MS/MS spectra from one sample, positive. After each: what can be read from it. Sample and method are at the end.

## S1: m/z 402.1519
95.0860:14[C7H11+] 97.0654:27[C6H9O+] 123.0055:26[C4H4NaO3+] 123.0805:13[C8H11O+] 169.0860:10[C9H13O3+] 218.1904:18[C15H24N+] 248.0894:15[C11H15NNaO4+] 270.1106:58[C14H17NNaO3+] 304.2967:36 309.8812:10 324.1572:26[C18H23NNaO3+ loss of CH2O4] 342.1675:100 358.1642:21[C18H25NNaO5+ loss of CO2] 386.1585:23
Interpretation: Ion formula C19H25NNaO7+; adduct and structure open. Another ion of the same compound would help confirm this. RT 879 s.

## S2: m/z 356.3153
71.0862:7[C5H11+] 72.0450:7[C3H6NO+] 85.1017:5[C6H13+] 100.0397:41[C4H6NO2+] 256.2997:7[C17H38N+] 338.3052:100[C21H40NO2+ loss of H2O] 356.3159:10[C21H42NO3+ precursor]
Interpretation: C21H42NO3+; most likely C21H41NO3 as [M+H]+. No structure assigned. Likely class: Fatty Acyls. RT 887 s.
Ranked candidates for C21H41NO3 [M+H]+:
  CCCCCCCCCCCCCCCCCNC(=O)CCC(=O)O (in silico) (25%)
  something else (75%)

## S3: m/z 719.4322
223.0943:12[C10H16NaO4+] 267.1204:8[C12H20NaO5+] 457.2930:4[C26H42NaO5+] 475.3029:13[C26H44NaO6+] 493.3133:2[C26H46NaO7+] 501.3171:1 517.2615:2[C23H42NaO11+] 657.4327:2[C37H62NaO8+ loss of CH2O3] 675.4440:4[C37H64NaO9+ loss of CO2] 701.4236:24[C38H62NaO10+ loss of H2O] 719.4332:100[C38H64NaO11+ precursor]
Interpretation: C38H64NaO11+; most likely C38H64O11 as [M+Na]+. No structure assigned. RT 888 s.

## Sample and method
Mass spectrometer: Q Exactive
Study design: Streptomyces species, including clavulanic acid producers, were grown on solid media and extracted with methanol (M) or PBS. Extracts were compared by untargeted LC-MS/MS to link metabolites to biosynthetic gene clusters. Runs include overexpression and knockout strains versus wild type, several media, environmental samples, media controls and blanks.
Sample: medium: SY; extract: methanol; run type: medium control
Study: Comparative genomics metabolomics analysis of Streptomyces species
Tags: Clavulanic acid, Streptomyces, Microbial metabolomics
